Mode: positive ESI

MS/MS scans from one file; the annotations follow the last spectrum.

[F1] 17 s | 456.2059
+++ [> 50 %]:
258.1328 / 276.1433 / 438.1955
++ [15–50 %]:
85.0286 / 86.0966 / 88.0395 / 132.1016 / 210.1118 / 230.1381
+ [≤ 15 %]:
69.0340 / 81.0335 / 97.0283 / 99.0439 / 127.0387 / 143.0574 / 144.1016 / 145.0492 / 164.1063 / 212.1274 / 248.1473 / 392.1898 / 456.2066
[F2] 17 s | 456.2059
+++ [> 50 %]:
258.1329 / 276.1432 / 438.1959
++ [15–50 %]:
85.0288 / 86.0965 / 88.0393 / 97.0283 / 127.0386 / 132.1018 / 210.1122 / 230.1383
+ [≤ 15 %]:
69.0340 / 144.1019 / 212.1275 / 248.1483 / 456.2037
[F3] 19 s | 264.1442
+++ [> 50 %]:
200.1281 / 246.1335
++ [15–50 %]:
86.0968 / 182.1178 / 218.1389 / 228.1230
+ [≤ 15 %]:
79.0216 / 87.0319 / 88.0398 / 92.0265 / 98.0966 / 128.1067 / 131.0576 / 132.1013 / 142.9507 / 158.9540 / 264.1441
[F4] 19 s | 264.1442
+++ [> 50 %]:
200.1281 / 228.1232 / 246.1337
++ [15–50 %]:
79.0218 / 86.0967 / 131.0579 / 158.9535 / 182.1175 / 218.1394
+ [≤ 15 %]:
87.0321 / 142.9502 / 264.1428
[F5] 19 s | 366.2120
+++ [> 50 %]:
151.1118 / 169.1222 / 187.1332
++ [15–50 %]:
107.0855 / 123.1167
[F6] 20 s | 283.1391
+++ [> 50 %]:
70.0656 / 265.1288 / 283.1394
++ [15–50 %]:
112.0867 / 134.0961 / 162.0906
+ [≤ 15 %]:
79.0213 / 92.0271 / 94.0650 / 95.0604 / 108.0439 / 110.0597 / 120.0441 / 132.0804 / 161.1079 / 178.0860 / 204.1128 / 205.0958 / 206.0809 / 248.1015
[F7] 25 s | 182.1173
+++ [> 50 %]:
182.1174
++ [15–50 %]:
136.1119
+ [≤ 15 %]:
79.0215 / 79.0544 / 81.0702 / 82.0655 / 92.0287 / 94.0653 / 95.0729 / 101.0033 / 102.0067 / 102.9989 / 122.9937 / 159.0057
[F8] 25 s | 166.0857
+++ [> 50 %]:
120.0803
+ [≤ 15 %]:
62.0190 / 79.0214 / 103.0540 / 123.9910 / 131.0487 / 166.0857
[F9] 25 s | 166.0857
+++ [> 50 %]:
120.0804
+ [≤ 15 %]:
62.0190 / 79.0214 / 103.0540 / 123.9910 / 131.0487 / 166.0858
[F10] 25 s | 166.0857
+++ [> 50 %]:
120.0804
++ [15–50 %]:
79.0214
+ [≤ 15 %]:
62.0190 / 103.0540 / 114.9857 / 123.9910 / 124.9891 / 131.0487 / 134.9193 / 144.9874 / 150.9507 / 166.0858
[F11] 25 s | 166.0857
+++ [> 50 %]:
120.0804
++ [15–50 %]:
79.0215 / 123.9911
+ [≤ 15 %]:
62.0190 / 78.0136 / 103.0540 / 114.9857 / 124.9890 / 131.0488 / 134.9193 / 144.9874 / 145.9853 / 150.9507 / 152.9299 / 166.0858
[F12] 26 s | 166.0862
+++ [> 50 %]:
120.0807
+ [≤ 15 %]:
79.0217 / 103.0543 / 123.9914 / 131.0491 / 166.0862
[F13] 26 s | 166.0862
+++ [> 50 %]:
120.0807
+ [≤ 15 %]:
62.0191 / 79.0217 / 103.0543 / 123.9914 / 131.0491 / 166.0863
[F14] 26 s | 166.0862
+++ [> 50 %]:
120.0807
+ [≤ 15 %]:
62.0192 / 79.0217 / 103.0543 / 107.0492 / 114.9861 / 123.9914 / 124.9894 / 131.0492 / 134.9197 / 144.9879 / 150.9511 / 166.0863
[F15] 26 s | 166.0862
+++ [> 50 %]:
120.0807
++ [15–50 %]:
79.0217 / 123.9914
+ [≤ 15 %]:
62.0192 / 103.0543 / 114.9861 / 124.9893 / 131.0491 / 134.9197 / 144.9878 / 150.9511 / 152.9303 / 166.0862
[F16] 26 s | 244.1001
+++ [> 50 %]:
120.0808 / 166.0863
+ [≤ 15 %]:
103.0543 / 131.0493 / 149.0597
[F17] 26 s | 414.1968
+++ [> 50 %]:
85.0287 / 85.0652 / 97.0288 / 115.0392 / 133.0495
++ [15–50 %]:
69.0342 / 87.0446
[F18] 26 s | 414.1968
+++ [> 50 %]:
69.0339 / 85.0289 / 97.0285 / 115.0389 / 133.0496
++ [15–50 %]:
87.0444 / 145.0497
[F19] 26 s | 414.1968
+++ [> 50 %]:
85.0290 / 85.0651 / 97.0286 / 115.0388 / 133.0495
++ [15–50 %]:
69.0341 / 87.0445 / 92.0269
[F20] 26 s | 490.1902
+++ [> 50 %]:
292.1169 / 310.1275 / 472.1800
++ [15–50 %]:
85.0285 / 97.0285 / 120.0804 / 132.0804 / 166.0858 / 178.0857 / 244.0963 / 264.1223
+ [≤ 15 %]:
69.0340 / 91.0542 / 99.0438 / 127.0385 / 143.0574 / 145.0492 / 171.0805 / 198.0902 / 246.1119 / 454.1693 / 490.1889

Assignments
F1 (456.2059): Likely formula C18H33NO12 ([M+H]+, ion C18H34NO12+).
Peak formulas, by exact mass: m/z 456.2066 C18H34NO12+ (precursor); m/z 276.1433 C12H22NO6+; m/z 258.1328 C12H20NO5+; m/z 230.1381 C11H20NO4+; m/z 212.1274 C11H18NO3+; m/z 210.1118 C11H16NO3+; m/z 164.1063 C10H14NO+; m/z 145.0492 C6H9O4+; m/z 144.1016 C7H14NO2+; m/z 132.1016 C6H14NO2+; m/z 127.0387 C6H7O3+; m/z 99.0439 C5H7O2+; m/z 97.0283 C5H5O2+; m/z 88.0395 C3H6NO2+; m/z 86.0966 C5H12N+; m/z 85.0286 C4H5O2+; m/z 81.0335 C5H5O+; m/z 69.0340 C4H5O+
Ranked candidates for C18H33NO12 [M+H]+: CC(C)CC(NCC1(O)OCC(O)C(OC2OC(CO)C(O)C(O)C2O)C1O)C(=O)O 0.23; CC(C)CC(NCC1(O)OC(CO)C(OC2OC(CO)C(O)C(O)C2O)C1O)C(=O)O 0.13; other 0.64
F2 (456.2059): Likely formula C18H33NO12 ([M+H]+, ion C18H34NO12+).
Peak formulas, by exact mass: m/z 456.2037 C18H34NO12+ (precursor); m/z 438.1959 C18H32NO11+ (H2O lost); m/z 276.1432 C12H22NO6+; m/z 258.1329 C12H20NO5+; m/z 248.1483 C11H22NO5+; m/z 230.1383 C11H20NO4+; m/z 212.1275 C11H18NO3+; m/z 210.1122 C11H16NO3+; m/z 144.1019 C7H14NO2+; m/z 132.1018 C6H14NO2+; m/z 127.0386 C6H7O3+; m/z 97.0283 C5H5O2+; m/z 88.0393 C3H6NO2+; m/z 86.0965 C5H12N+; m/z 85.0288 C4H5O2+; m/z 69.0340 C4H5O+
Ranked candidates for C18H33NO12 [M+H]+: CC(C)CC(NCC1(O)OCC(O)C(OC2OC(CO)C(O)C(O)C2O)C1O)C(=O)O 0.23; CC(C)CC(NCC1(O)OC(CO)C(OC2OC(CO)C(O)C(O)C2O)C1O)C(=O)O 0.13; other 0.64
F3 (264.1442): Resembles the [M+H]+ spectrum of a known compound (CC(C)CC(NC(C=O)C(O)C(O)C(O)CO)C(=O)O, m/z 294.1547); the precursor differs by -CH2O. Likely C11H21NO6, observed as [M+H]+. The link is tentative.
Peak formulas, by exact mass: m/z 264.1441 C11H22NO6+ (precursor); m/z 246.1335 C11H20NO5+ (H2O lost); m/z 228.1230 C11H18NO4+ (2 H2O lost); m/z 218.1389 C10H20NO4+ (CH2O2 lost); m/z 200.1281 C10H18NO3+ (CH2O2 + H2O lost); m/z 182.1178 C10H16NO2+ (CH6O4 lost); m/z 132.1013 C6H14NO2+; m/z 128.1067 C7H14NO+; m/z 98.0966 C6H12N+; m/z 88.0398 C3H6NO2+; m/z 86.0968 C5H12N+
F4 (264.1442): Likely formula C11H21NO6 ([M+H]+, ion C11H22NO6+).
Peak formulas, by exact mass: m/z 264.1428 C11H22NO6+ (precursor); m/z 246.1337 C11H20NO5+ (H2O lost); m/z 228.1232 C11H18NO4+ (2 H2O lost); m/z 218.1394 C10H20NO4+ (CH2O2 lost); m/z 200.1281 C10H18NO3+ (CH2O2 + H2O lost); m/z 182.1175 C10H16NO2+ (CH6O4 lost); m/z 86.0967 C5H12N+
Ranked candidates for C11H21NO6 [M+H]+: CC(C)CC(NCC(=O)C(O)C(O)CO)C(=O)O 0.19; CC(C)CC(NCC1(O)OCC(O)C1O)C(=O)O (in silico) 0.06; other 0.75
F5 (366.2120): Likely formula C16H28O8 ([M+NH4]+, ion C16H32NO8+).
Peak formulas, by exact mass: m/z 187.1332 C10H19O3+; m/z 169.1222 C10H17O2+; m/z 151.1118 C10H15O+; m/z 123.1167 C9H15+; m/z 107.0855 C8H11+
Ranked candidates for C16H28O8 [M+NH4]+: Kankanoside E, CC(=CCCC(C)CCOC1OC(CO)C(O)C(O)C1O)C(=O)O 0.14; Foeniculoside IX, CC1(C)OC2(C)CC(O)C1CC2OC1OC(CO)C(O)C(O)C1O 0.05; Nepetariaside, CC(COC1OC(CO)C(O)C(O)C1O)C1CCC(C)C1C(=O)O 0.03; other 0.78
F6 (283.1391): Likely formula C12H18N4O4 ([M+H]+, ion C12H19N4O4+).
Peak formulas, by exact mass: m/z 283.1394 C12H19N4O4+ (precursor); m/z 265.1288 C12H17N4O3+ (H2O lost); m/z 206.0809 C11H12NO3+ (CH7N3O lost); m/z 204.1128 C11H14N3O+ (CH5NO3 lost); m/z 178.0860 C10H12NO2+; m/z 162.0906 C10H12NO+; m/z 161.1079 C10H13N2+; m/z 134.0961 C9H12N+; m/z 132.0804 C9H10N+; m/z 120.0441 C7H6NO+; m/z 112.0867 C5H10N3+; m/z 110.0597 C6H8NO+; m/z 108.0439 C6H6NO+; m/z 95.0604 C5H7N2+; m/z 94.0650 C6H8N+; m/z 70.0656 C4H8N+
Ranked candidates for C12H18N4O4 [M+H]+: N=C(N)NCCCC(C(=O)O)n1c(C=O)ccc1CO (in silico) 0.13; NC(N)=NCCCC(N=Cc1ccc(CO)o1)C(=O)O 0.09; other 0.78
F7 (182.1173): Likely formula C10H15NO2 ([M+H]+, ion C10H16NO2+).
Peak formulas, by exact mass: m/z 182.1174 C10H16NO2+ (precursor); m/z 136.1119 C9H14N+ (CH2O2 lost); m/z 81.0702 C6H9+
Ranked candidates for C10H15NO2 [M+H]+: 2-(2,5-dimethylpyrrol-1-yl)butanoic acid, CCC(C(=O)O)n1c(C)ccc1C 0.36; 5-ethenyl-1-azabicyclo[2.2.2]octane-2-carboxylic acid, C=CC1CN2CCC1CC2C(=O)O 0.17; other 0.47
F8 (166.0857): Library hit: Phenylalanine; C9H11NO2; [M+H]+; NC(Cc1ccccc1)C(=O)O.
Peak formulas, by exact mass: m/z 166.0857 C9H12NO2+ (precursor); m/z 131.0487 C9H7O+ (H2O + NH3 lost); m/z 120.0803 C8H10N+ (CH2O2 lost); m/z 103.0540 C8H7+ (CH5NO2 lost)
F9 (166.0857): Neutral formula C9H11NO2 ([M+H]+); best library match Phenylalanine, SMILES NC(Cc1ccccc1)C(=O)O.
Peak formulas, by exact mass: m/z 166.0858 C9H12NO2+ (precursor); m/z 131.0487 C9H7O+ (H2O + NH3 lost); m/z 120.0804 C8H10N+ (CH2O2 lost); m/z 103.0540 C8H7+ (CH5NO2 lost)
F10 (166.0857): Likely formula C9H11NO2 ([M+H]+, ion C9H12NO2+).
Peak formulas, by exact mass: m/z 166.0858 C9H12NO2+ (precursor); m/z 120.0804 C8H10N+ (CH2O2 lost); m/z 103.0540 C8H7+ (CH5NO2 lost)
Ranked candidates for C9H11NO2 [M+H]+: Phenylalanine, NC(Cc1ccccc1)C(=O)O 0.29; 2-amino-2-cyclohepta-2,4,6-trien-1-ylacetic acid, NC(C(=O)O)C1C=CC=CC=C1 0.03; other 0.68
F11 (166.0857): Likely formula C9H11NO2 ([M+H]+, ion C9H12NO2+).
Peak formulas, by exact mass: m/z 166.0858 C9H12NO2+ (precursor); m/z 120.0804 C8H10N+ (CH2O2 lost); m/z 103.0540 C8H7+ (CH5NO2 lost)
Ranked candidates for C9H11NO2 [M+H]+: Phenylalanine, NC(Cc1ccccc1)C(=O)O 0.29; 2-amino-2-cyclohepta-2,4,6-trien-1-ylacetic acid, NC(C(=O)O)C1C=CC=CC=C1 0.03; other 0.68
F12 (166.0862): Putatively Phenylalanine (C9H11NO2, [M+H]+): NC(Cc1ccccc1)C(=O)O Possibly an in-source product of F16.
Peak formulas, by exact mass: m/z 166.0862 C9H12NO2+ (precursor); m/z 131.0491 C9H7O+ (H2O + NH3 lost); m/z 120.0807 C8H10N+ (CH2O2 lost); m/z 103.0543 C8H7+ (CH5NO2 lost)
F13 (166.0862): C9H11NO2, seen as [M+H]+. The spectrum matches Phenylalanine, NC(Cc1ccccc1)C(=O)O (MSI level 2). Co-elutes with F16, which gives this ion as a fragment: possibly formed in the source.
Peak formulas, by exact mass: m/z 166.0863 C9H12NO2+ (precursor); m/z 131.0491 C9H7O+ (H2O + NH3 lost); m/z 120.0807 C8H10N+ (CH2O2 lost); m/z 103.0543 C8H7+ (CH5NO2 lost)
F14 (166.0862): Likely formula C9H11NO2 ([M+H]+, ion C9H12NO2+).
Peak formulas, by exact mass: m/z 166.0863 C9H12NO2+ (precursor); m/z 120.0807 C8H10N+ (CH2O2 lost); m/z 103.0543 C8H7+ (CH5NO2 lost)
Ranked candidates for C9H11NO2 [M+H]+: Phenylalanine, NC(Cc1ccccc1)C(=O)O 0.29; 2-amino-2-cyclohepta-2,4,6-trien-1-ylacetic acid, NC(C(=O)O)C1C=CC=CC=C1 0.03; other 0.68
F15 (166.0862): Likely formula C9H11NO2 ([M+H]+, ion C9H12NO2+).
Peak formulas, by exact mass: m/z 166.0862 C9H12NO2+ (precursor); m/z 120.0807 C8H10N+ (CH2O2 lost)
Ranked candidates for C9H11NO2 [M+H]+: Phenylalanine, NC(Cc1ccccc1)C(=O)O 0.29; 2-amino-2-cyclohepta-2,4,6-trien-1-ylacetic acid, NC(C(=O)O)C1C=CC=CC=C1 0.03; other 0.68
F16 (244.1001): Formula only (level 4): ion C11H18NO3S+; adduct uncertain.
Peak formulas, by exact mass: m/z 166.0863 C9H12NO2+ (C2H6OS lost); m/z 120.0808 C8H10N+
F17 (414.1968): Likely formula C16H28O11 ([M+NH4]+, ion C16H32NO11+).
Peak formulas, by exact mass: m/z 133.0495 C5H9O4+; m/z 115.0392 C5H7O3+; m/z 97.0288 C5H5O2+; m/z 87.0446 C4H7O2+; m/z 85.0652 C5H9O+; m/z 85.0287 C4H5O2+; m/z 69.0342 C4H5O+
Ranked candidates for C16H28O11 [M+NH4]+: CC(=CCOC1OC(COC2OCC(O)(CO)C2O)C(O)C(O)C1O)CO (in silico) 0.06; 1-(3-Methylbutanoyl)-6-apiosylglucose, CC(C)CC(=O)OC1OC(COC2OCC(O)(CO)C2O)C(O)C(O)C1O 0.04; other 0.90
F18 (414.1968): Likely formula C16H28O11 ([M+NH4]+, ion C16H32NO11+).
Peak formulas, by exact mass: m/z 145.0497 C6H9O4+; m/z 133.0496 C5H9O4+; m/z 115.0389 C5H7O3+; m/z 97.0285 C5H5O2+; m/z 87.0444 C4H7O2+; m/z 85.0289 C4H5O2+; m/z 69.0339 C4H5O+
Ranked candidates for C16H28O11 [M+NH4]+: CC(=CCOC1OC(COC2OCC(O)(CO)C2O)C(O)C(O)C1O)CO (in silico) 0.06; 1-(3-Methylbutanoyl)-6-apiosylglucose, CC(C)CC(=O)OC1OC(COC2OCC(O)(CO)C2O)C(O)C(O)C1O 0.04; other 0.90
F19 (414.1968): Likely formula C16H28O11 ([M+NH4]+, ion C16H32NO11+).
Peak formulas, by exact mass: m/z 133.0495 C5H9O4+; m/z 115.0388 C5H7O3+; m/z 97.0286 C5H5O2+; m/z 87.0445 C4H7O2+; m/z 85.0651 C5H9O+; m/z 85.0290 C4H5O2+; m/z 69.0341 C4H5O+
Ranked candidates for C16H28O11 [M+NH4]+: CC(=CCOC1OC(COC2OCC(O)(CO)C2O)C(O)C(O)C1O)CO (in silico) 0.06; 1-(3-Methylbutanoyl)-6-apiosylglucose, CC(C)CC(=O)OC1OC(COC2OCC(O)(CO)C2O)C(O)C(O)C1O 0.04; other 0.90
F20 (490.1902): Likely formula C21H31NO12 ([M+H]+, ion C21H32NO12+).
Peak formulas, by exact mass: m/z 490.1889 C21H32NO12+ (precursor); m/z 472.1800 C21H30NO11+ (H2O lost); m/z 454.1693 C21H28NO10+ (2 H2O lost); m/z 310.1275 C15H20NO6+; m/z 264.1223 C14H18NO4+; m/z 246.1119 C14H16NO3+; m/z 244.0963 C14H14NO3+; m/z 178.0857 C10H12NO2+; m/z 166.0858 C9H12NO2+; m/z 145.0492 C6H9O4+; m/z 132.0804 C9H10N+; m/z 127.0385 C6H7O3+; m/z 120.0804 C8H10N+; m/z 99.0438 C5H7O2+; m/z 97.0285 C5H5O2+; m/z 91.0542 C7H7+; m/z 85.0285 C4H5O2+; m/z 69.0340 C4H5O+
Ranked candidates for C21H31NO12 [M+H]+: O=C(O)C(Cc1ccccc1)NCC1(O)OCC(O)C(OC2OC(CO)C(O)C(O)C2O)C1O 0.19; O=C(O)C(Cc1ccccc1)NCC1(O)OC(CO)C(OC2OC(CO)C(O)C(O)C2O)C1O (in silico) 0.05; other 0.76
